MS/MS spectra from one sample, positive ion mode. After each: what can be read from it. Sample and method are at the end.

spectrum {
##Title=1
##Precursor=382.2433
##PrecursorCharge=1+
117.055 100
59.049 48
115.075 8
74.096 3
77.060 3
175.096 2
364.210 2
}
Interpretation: Likely formula C17H32O8 ([M+NH4]+, ion C17H36NO8+). Estimated probability 0.93. It comes off at 901 s.
Fragment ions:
- 59.049 C3H7O+
- 115.075 C6H11O2+
- 117.055 C5H9O3+

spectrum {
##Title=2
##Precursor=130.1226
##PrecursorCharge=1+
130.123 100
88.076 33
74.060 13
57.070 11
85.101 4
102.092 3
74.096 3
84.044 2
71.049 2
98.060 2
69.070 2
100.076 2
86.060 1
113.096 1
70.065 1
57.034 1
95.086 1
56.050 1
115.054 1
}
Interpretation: Likely formula C7H15NO ([M+H]+, ion C7H16NO+). Class: Fatty Acyls. Estimated probability 0.97. It comes off at 902 s.
Candidates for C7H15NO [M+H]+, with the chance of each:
- Heptanamide, CCCCCCC(N)=O, p=0.40
- not listed, p=0.60
Fragment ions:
- 57.070 C4H9+ (loss of C3H7NO)
- 69.070 C5H9+ (loss of C2H7NO)
- 71.049 C4H7O+ (loss of C3H9N)
- 74.060 C3H8NO+ (loss of C4H8)
- 74.096 C4H12N+ (loss of C3H4O)
- 85.101 C6H13+ (loss of CH3NO)
- 88.076 C4H10NO+ (loss of C3H6)
- 100.076 C5H10NO+ (loss of C2H6)
- 102.092 C5H12NO+ (loss of C2H4)
- 130.123 C7H16NO+ (precursor)

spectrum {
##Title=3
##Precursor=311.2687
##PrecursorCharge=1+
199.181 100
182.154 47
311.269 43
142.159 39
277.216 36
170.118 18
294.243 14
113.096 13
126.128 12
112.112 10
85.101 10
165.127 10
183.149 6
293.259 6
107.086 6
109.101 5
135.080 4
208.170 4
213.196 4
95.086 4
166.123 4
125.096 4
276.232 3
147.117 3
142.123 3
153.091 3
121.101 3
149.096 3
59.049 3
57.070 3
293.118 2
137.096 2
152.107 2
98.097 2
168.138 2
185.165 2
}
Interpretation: Tentative composition C18H35N2O2+. Estimated probability 0.80. It comes off at 904 s.
Fragment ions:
- 85.101 C6H13+
- 107.086 C8H11+
- 109.101 C8H13+
- 112.112 C7H14N+ (loss of C11H21NO2)
- 113.096 C7H13O+ (loss of C11H22N2O)
- 126.128 C8H16N+ (loss of C10H19NO2)
- 135.080 C9H11O+ (loss of C9H24N2O)
- 142.159 C9H20N+ (loss of C9H15NO2)
- 165.127 C11H17O+ (loss of C7H18N2O)
- 170.118 C9H16NO2+ (loss of C9H19N)
- 182.154 C11H20NO+ (loss of C7H15NO)
- 183.149 C10H19N2O+ (loss of C8H16O)
- 199.181 C11H23N2O+ (loss of C7H12O)
- 293.259 C18H33N2O+ (loss of H2O)
- 294.243 C18H32NO2+ (loss of NH3)
- 311.269 C18H35N2O2+ (precursor)

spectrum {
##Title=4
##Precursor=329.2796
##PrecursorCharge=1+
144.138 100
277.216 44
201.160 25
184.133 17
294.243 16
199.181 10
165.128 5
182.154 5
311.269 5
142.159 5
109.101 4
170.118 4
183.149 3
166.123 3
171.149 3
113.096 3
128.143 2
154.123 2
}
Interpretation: Tentative composition C18H37N2O3+. Another ion of the same compound would help confirm this. Estimated probability 0.75. It comes off at 907 s.
Fragment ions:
- 142.159 C9H20N+ (loss of C9H17NO3)
- 144.138 C8H18NO+ (loss of C10H19NO2)
- 165.128 C11H17O+ (loss of C7H20N2O2)
- 182.154 C11H20NO+ (loss of C7H17NO2)
- 184.133 C10H18NO2+ (loss of C8H19NO)
- 199.181 C11H23N2O+ (loss of C7H14O2)
- 201.160 C10H21N2O2+ (loss of C8H16O)
- 294.243 C18H32NO2+ (loss of H2O + NH3)
- 311.269 C18H35N2O2+ (loss of H2O)

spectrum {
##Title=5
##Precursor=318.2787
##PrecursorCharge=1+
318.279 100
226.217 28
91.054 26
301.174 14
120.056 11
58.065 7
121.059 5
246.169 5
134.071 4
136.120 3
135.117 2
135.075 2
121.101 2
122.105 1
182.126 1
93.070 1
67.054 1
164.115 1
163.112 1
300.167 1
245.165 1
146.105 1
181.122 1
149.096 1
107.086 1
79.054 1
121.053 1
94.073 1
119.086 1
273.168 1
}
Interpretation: Ion formula C21H36NO+; adduct and structure open. Estimated probability 0.91. It comes off at 907 s.
Fragment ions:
- 58.065 C3H8N+
- 91.054 C7H7+
- 121.101 C9H13+ (loss of C12H23NO)
- 135.117 C10H15+ (loss of C11H21NO)
- 226.217 C14H28NO+ (loss of C7H8)
- 318.279 C21H36NO+ (precursor)

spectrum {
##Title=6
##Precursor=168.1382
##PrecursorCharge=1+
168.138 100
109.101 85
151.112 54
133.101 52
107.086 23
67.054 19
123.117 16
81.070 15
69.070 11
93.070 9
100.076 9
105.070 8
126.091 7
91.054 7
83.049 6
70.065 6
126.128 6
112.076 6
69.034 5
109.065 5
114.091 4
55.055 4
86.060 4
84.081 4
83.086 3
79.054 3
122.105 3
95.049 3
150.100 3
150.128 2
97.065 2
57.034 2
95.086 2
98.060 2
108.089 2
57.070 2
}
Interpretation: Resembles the [M+H-H2O]+ spectrum of 3-hydroxy-4-decenoic acid (CCCCCC=CC(O)CC(=O)O, m/z 169.1223); the precursor differs by +HN -O. That gives C10H18NO+. Most simply O replaced by NH (such as acid to amide), position undetermined. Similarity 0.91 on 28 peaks. It comes off at 909 s.
Fragment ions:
- 55.055 C4H7+ (loss of C6H11NO)
- 57.034 C3H5O+ (loss of C7H13N)
- 57.070 C4H9+ (loss of C6H9NO)
- 67.054 C5H7+ (loss of C5H11NO)
- 69.034 C4H5O+ (loss of C6H13N)
- 69.070 C5H9+ (loss of C5H9NO)
- 70.065 C4H8N+ (loss of C6H10O)
- 79.054 C6H7+ (loss of C4H11NO)
- 81.070 C6H9+ (loss of C4H9NO)
- 83.049 C5H7O+ (loss of C5H11N)
- 83.086 C6H11+ (loss of C4H7NO)
- 84.081 C5H10N+ (loss of C5H8O)
- 91.054 C7H7+ (loss of C3H11NO)
- 93.070 C7H9+ (loss of C3H9NO)
- 95.049 C6H7O+ (loss of C4H11N)
- 95.086 C7H11+ (loss of C3H7NO)
- 97.065 C6H9O+ (loss of C4H9N)
- 98.060 C5H8NO+ (loss of C5H10)
- 100.076 C5H10NO+ (loss of C5H8)
- 105.070 C8H9+ (loss of C2H9NO)
- 107.086 C8H11+ (loss of C2H7NO)
- 109.065 C7H9O+ (loss of C3H9N)
- 109.101 C8H13+ (loss of C2H5NO)
- 112.076 C6H10NO+ (loss of C4H8)
- 123.117 C9H15+ (loss of CH3NO)
- 126.091 C7H12NO+ (loss of C3H6)
- 133.101 C10H13+ (loss of H2O + NH3)
- 150.128 C10H16N+ (loss of H2O)
- 151.112 C10H15O+ (loss of NH3)
- 168.138 C10H18NO+ (precursor)

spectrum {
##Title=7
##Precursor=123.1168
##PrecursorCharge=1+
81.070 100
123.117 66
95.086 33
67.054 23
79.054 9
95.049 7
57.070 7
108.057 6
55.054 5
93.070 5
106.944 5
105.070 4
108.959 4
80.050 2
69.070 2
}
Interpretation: Ion formula C9H15+; adduct and structure open. Estimated probability 1.00. It comes off at 913 s.
Fragment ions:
- 55.054 C4H7+ (loss of C5H8)
- 57.070 C4H9+ (loss of C5H6)
- 67.054 C5H7+ (loss of C4H8)
- 79.054 C6H7+ (loss of C3H8)
- 81.070 C6H9+ (loss of C3H6)
- 93.070 C7H9+ (loss of C2H6)
- 95.086 C7H11+ (loss of C2H4)
- 123.117 C9H15+ (precursor)

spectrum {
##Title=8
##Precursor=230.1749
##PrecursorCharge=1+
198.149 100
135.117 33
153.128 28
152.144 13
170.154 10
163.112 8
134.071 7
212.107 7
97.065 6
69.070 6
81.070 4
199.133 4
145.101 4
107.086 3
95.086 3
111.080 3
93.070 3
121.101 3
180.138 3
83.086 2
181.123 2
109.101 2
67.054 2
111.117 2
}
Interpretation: Likely formula C12H23NO3 ([M+H]+, ion C12H24NO3+). Estimated probability 0.99. It comes off at 915 s.
Fragment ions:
- 69.070 C5H9+ (loss of C7H15NO3)
- 81.070 C6H9+ (loss of C6H15NO3)
- 97.065 C6H9O+ (loss of C6H15NO2)
- 135.117 C10H15+ (loss of C2H9NO3)
- 152.144 C10H18N+ (loss of C2H6O3)
- 153.128 C10H17O+ (loss of C2H7NO2)
- 163.112 C11H15O+ (loss of CH9NO2)
- 170.154 C10H20NO+ (loss of C2H4O2)
- 198.149 C11H20NO2+ (loss of CH4O)

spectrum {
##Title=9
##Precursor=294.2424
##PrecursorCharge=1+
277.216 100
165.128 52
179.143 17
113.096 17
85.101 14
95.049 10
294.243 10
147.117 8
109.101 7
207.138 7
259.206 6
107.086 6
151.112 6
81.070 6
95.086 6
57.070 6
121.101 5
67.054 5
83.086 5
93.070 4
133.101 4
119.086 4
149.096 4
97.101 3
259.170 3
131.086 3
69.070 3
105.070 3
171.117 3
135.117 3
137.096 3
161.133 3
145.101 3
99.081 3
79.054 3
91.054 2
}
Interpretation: Ion formula C18H32NO2+; adduct and structure open. Estimated probability 1.00. It comes off at 916 s.
Fragment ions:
- 57.070 C4H9+
- 67.054 C5H7+
- 81.070 C6H9+
- 83.086 C6H11+
- 85.101 C6H13+
- 93.070 C7H9+
- 95.049 C6H7O+ (loss of C12H25NO)
- 95.086 C7H11+ (loss of C11H21NO2)
- 107.086 C8H11+ (loss of C10H21NO2)
- 109.101 C8H13+ (loss of C10H19NO2)
- 113.096 C7H13O+ (loss of C11H19NO)
- 121.101 C9H13+ (loss of C9H19NO2)
- 133.101 C10H13+ (loss of C8H19NO2)
- 147.117 C11H15+ (loss of C7H17NO2)
- 151.112 C10H15O+ (loss of C8H17NO)
- 165.128 C11H17O+ (loss of C7H15NO)
- 179.143 C12H19O+ (loss of C6H13NO)
- 207.138 C13H19O2+ (loss of C5H13N)
- 259.206 C18H27O+ (loss of H2O + NH3)
- 277.216 C18H29O2+ (loss of NH3)
- 294.243 C18H32NO2+ (precursor)

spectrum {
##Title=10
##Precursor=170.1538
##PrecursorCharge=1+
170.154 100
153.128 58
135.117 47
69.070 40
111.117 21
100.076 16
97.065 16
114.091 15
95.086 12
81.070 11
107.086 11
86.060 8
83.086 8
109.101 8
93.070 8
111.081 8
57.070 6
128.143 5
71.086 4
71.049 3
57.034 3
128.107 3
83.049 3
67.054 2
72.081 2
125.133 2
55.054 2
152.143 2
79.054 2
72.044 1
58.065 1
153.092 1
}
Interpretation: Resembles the [M+H-H2O]+ spectrum of 10-Hydroxydecanoic acid (O=C(O)CCCCCCCCCO, m/z 171.1380); the precursor differs by +HN -O. Ion formula C10H20NO+. Likely change: O replaced by NH (such as acid to amide). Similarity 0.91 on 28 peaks. It comes off at 917 s.
Fragment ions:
- 55.054 C4H7+ (loss of C6H13NO)
- 57.034 C3H5O+ (loss of C7H15N)
- 57.070 C4H9+ (loss of C6H11NO)
- 58.065 C3H8N+ (loss of C7H12O)
- 67.054 C5H7+ (loss of C5H13NO)
- 69.070 C5H9+ (loss of C5H11NO)
- 71.049 C4H7O+ (loss of C6H13N)
- 71.086 C5H11+ (loss of C5H9NO)
- 72.044 C3H6NO+ (loss of C7H14)
- 72.081 C4H10N+ (loss of C6H10O)
- 79.054 C6H7+ (loss of C4H13NO)
- 81.070 C6H9+ (loss of C4H11NO)
- 83.049 C5H7O+ (loss of C5H13N)
- 83.086 C6H11+ (loss of C4H9NO)
- 93.070 C7H9+ (loss of C3H11NO)
- 95.086 C7H11+ (loss of C3H9NO)
- 97.065 C6H9O+ (loss of C4H11N)
- 100.076 C5H10NO+ (loss of C5H10)
- 107.086 C8H11+ (loss of C2H9NO)
- 109.101 C8H13+ (loss of C2H7NO)
- 111.081 C7H11O+ (loss of C3H9N)
- 111.117 C8H15+ (loss of C2H5NO)
- 114.091 C6H12NO+ (loss of C4H8)
- 128.143 C8H18N+ (loss of C2H2O)
- 135.117 C10H15+ (loss of H2O + NH3)
- 152.143 C10H18N+ (loss of H2O)
- 153.128 C10H17O+ (loss of NH3)
- 170.154 C10H20NO+ (precursor)

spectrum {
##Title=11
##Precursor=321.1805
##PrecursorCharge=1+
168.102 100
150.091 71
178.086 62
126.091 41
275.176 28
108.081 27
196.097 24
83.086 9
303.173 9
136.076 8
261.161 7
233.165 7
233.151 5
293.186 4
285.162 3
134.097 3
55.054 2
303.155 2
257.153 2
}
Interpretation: Likely formula C17H24N2O4 ([M+H]+, ion C17H25N2O4+). Estimated probability 0.91. It comes off at 918 s.
Fragment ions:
- 83.086 C6H11+
- 108.081 C7H10N+
- 126.091 C7H12NO+ (loss of C10H13NO3)
- 136.076 C8H10NO+ (loss of C9H15NO3)
- 150.091 C9H12NO+ (loss of C8H13NO3)
- 168.102 C9H14NO2+ (loss of C8H11NO2)
- 178.086 C10H12NO2+ (loss of C7H13NO2)
- 196.097 C10H14NO3+ (loss of C7H11NO)
- 233.165 C14H21N2O+ (loss of C3H4O3)
- 261.161 C15H21N2O2+ (loss of C2H4O2)
- 275.176 C16H23N2O2+ (loss of CH2O2)
- 293.186 C16H25N2O3+ (loss of CO)

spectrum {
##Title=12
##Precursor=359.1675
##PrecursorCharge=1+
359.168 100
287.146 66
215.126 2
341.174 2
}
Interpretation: Likely formula C15H28O8 ([M+Na]+, ion C15H28NaO8+). Estimated probability 0.97. It comes off at 918 s.
Candidates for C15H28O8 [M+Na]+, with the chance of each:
- C=COCCOCCOCCOCCOCCOCCC(=O)O, p=0.12
- not listed, p=0.88
Fragment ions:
- 287.146 C12H24NaO6+ (loss of C3H4O2)
- 359.168 C15H28NaO8+ (precursor)

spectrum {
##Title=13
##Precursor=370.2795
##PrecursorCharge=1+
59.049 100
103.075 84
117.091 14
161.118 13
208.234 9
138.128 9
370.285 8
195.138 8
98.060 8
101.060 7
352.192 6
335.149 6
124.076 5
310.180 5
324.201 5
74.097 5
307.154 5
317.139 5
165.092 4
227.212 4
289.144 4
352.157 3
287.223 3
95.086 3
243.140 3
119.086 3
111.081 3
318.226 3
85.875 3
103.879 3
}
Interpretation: Likely formula C17H36O7 ([M+NH4]+, ion C17H40NO7+). Estimated probability 0.94. It comes off at 920 s.
Candidates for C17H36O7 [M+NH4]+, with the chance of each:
- CC(O)COC(C)COC(C)COC(C)COC(C)COCCO (in silico), p=0.10
- CC(CO)OCC(C)OCC(C)OCC(C)OCC(C)OCCO (in silico), p=0.03
- not listed, p=0.87
Fragment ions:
- 59.049 C3H7O+
- 101.060 C5H9O2+
- 103.075 C5H11O2+
- 117.091 C6H13O2+
- 161.118 C8H17O3+
- 165.092 C10H13O2+
- 195.138 C12H19O2+ (loss of C5H21NO5)
- 370.285 C17H40NO7+ (precursor)

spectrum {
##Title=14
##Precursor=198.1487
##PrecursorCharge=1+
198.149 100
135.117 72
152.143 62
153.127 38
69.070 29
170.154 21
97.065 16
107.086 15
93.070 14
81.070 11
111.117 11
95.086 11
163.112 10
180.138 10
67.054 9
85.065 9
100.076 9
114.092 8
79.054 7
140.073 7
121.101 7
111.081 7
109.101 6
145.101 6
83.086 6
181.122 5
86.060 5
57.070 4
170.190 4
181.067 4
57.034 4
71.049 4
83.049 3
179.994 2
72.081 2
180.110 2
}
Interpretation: Ion formula C11H20NO2+; adduct and structure open. Estimated probability 1.00. It comes off at 922 s.
Fragment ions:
- 57.034 C3H5O+ (loss of C8H15NO)
- 57.070 C4H9+ (loss of C7H11NO2)
- 67.054 C5H7+ (loss of C6H13NO2)
- 69.070 C5H9+ (loss of C6H11NO2)
- 71.049 C4H7O+ (loss of C7H13NO)
- 79.054 C6H7+ (loss of C5H13NO2)
- 81.070 C6H9+ (loss of C5H11NO2)
- 83.049 C5H7O+ (loss of C6H13NO)
- 83.086 C6H11+ (loss of C5H9NO2)
- 85.065 C5H9O+ (loss of C6H11NO)
- 86.060 C4H8NO+ (loss of C7H12O)
- 93.070 C7H9+ (loss of C4H11NO2)
- 95.086 C7H11+ (loss of C4H9NO2)
- 97.065 C6H9O+ (loss of C5H11NO)
- 100.076 C5H10NO+ (loss of C6H10O)
- 107.086 C8H11+ (loss of C3H9NO2)
- 109.101 C8H13+ (loss of C3H7NO2)
- 111.081 C7H11O+ (loss of C4H9NO)
- 111.117 C8H15+ (loss of C3H5NO2)
- 114.092 C6H12NO+ (loss of C5H8O)
- 121.101 C9H13+ (loss of C2H7NO2)
- 135.117 C10H15+ (loss of CH5NO2)
- 145.101 C11H13+ (loss of 2 H2O + NH3)
- 152.143 C10H18N+ (loss of CH2O2)
- 153.127 C10H17O+ (loss of CH3NO)
- 163.112 C11H15O+ (loss of H2O + NH3)
- 170.154 C10H20NO+ (loss of CO)
- 180.138 C11H18NO+ (loss of H2O)
- 181.122 C11H17O2+ (loss of NH3)
- 198.149 C11H20NO2+ (precursor)

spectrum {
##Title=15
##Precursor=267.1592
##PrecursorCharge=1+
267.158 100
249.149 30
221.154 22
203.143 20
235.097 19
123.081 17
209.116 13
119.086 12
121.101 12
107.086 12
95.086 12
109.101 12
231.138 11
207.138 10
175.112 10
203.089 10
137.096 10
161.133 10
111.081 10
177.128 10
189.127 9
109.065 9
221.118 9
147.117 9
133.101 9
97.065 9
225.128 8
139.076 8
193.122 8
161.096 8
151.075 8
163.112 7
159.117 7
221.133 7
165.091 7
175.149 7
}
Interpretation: Not annotated. It comes off at 926 s.

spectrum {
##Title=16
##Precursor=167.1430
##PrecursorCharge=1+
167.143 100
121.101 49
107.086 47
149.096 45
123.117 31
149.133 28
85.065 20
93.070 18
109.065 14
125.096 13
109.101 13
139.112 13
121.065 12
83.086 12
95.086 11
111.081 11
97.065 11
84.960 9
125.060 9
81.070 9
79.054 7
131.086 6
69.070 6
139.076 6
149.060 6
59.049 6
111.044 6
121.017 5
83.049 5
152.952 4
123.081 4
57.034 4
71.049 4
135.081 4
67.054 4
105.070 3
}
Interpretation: Ion formula C11H19O+; adduct and structure open. Estimated probability 1.00. It comes off at 928 s.
Candidates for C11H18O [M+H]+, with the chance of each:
- 2,6,6-Trimethyl-1-cyclohexene-1-acetaldehyde, CC1=C(CC=O)C(C)(C)CCC1, p=0.24
- not listed, p=0.76
Fragment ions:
- 57.034 C3H5O+ (loss of C8H14)
- 59.049 C3H7O+ (loss of C8H12)
- 67.054 C5H7+ (loss of C6H12O)
- 69.070 C5H9+ (loss of C6H10O)
- 71.049 C4H7O+ (loss of C7H12)
- 79.054 C6H7+ (loss of C5H12O)
- 81.070 C6H9+ (loss of C5H10O)
- 83.049 C5H7O+ (loss of C6H12)
- 83.086 C6H11+ (loss of C5H8O)
- 85.065 C5H9O+ (loss of C6H10)
- 93.070 C7H9+ (loss of C4H10O)
- 95.086 C7H11+ (loss of C4H8O)
- 97.065 C6H9O+ (loss of C5H10)
- 105.070 C8H9+ (loss of C3H10O)
- 107.086 C8H11+ (loss of C3H8O)
- 109.065 C7H9O+ (loss of C4H10)
- 109.101 C8H13+ (loss of C3H6O)
- 111.081 C7H11O+ (loss of C4H8)
- 121.101 C9H13+ (loss of C2H6O)
- 123.081 C8H11O+ (loss of C3H8)
- 123.117 C9H15+ (loss of C2H4O)
- 125.096 C8H13O+ (loss of C3H6)
- 139.112 C9H15O+ (loss of C2H4)
- 149.133 C11H17+ (loss of H2O)
- 167.143 C11H19O+ (precursor)

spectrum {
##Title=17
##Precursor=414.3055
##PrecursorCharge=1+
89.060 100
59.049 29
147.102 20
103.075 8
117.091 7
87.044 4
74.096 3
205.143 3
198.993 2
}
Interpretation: Likely formula C19H40O8 ([M+NH4]+, ion C19H44NO8+). Class: Organooxygen compounds. Estimated probability 0.97. It comes off at 931 s.
Candidates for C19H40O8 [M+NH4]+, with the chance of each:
- CC(CO)OCC(C)OCC(C)OCC(C)OCC(C)OCCOCCO (in silico), p=0.08
- CC(O)COC(C)COC(C)COC(C)COC(C)COCCOCCO (in silico), p=0.03
- not listed, p=0.89
Fragment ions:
- 59.049 C3H7O+
- 89.060 C4H9O2+
- 103.075 C5H11O2+
- 117.091 C6H13O2+
- 147.102 C7H15O3+

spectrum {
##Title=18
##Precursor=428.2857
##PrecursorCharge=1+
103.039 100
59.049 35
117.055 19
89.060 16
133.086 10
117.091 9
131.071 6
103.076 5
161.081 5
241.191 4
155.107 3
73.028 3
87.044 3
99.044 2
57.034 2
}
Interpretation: Likely formula C19H38O9 ([M+NH4]+, ion C19H42NO9+). Class: Carboxylic acids and derivatives. Estimated probability 0.95. It comes off at 932 s.
Candidates, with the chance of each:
- COCCOCCOCCOCCOCCOCCOCC(=O)OC(C)(C)C as [M+NH4]+, p=0.30
- COCCOCCOCCOCCOCCOCCOCCOCCOCCN as [M+H]+, p=0.04
- CCCCOCCOCCOCCOCCOCCOCCOCC(=O)OC as [M+NH4]+, p=0.03
- not listed, p=0.63
Fragment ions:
- 59.049 C3H7O+
- 89.060 C4H9O2+
- 103.039 C4H7O3+
- 103.076 C5H11O2+
- 117.055 C5H9O3+
- 117.091 C6H13O2+
- 131.071 C6H11O3+
- 133.086 C6H13O3+
- 161.081 C7H13O4+

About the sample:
Mass spectrometer: Q Exactive HF
This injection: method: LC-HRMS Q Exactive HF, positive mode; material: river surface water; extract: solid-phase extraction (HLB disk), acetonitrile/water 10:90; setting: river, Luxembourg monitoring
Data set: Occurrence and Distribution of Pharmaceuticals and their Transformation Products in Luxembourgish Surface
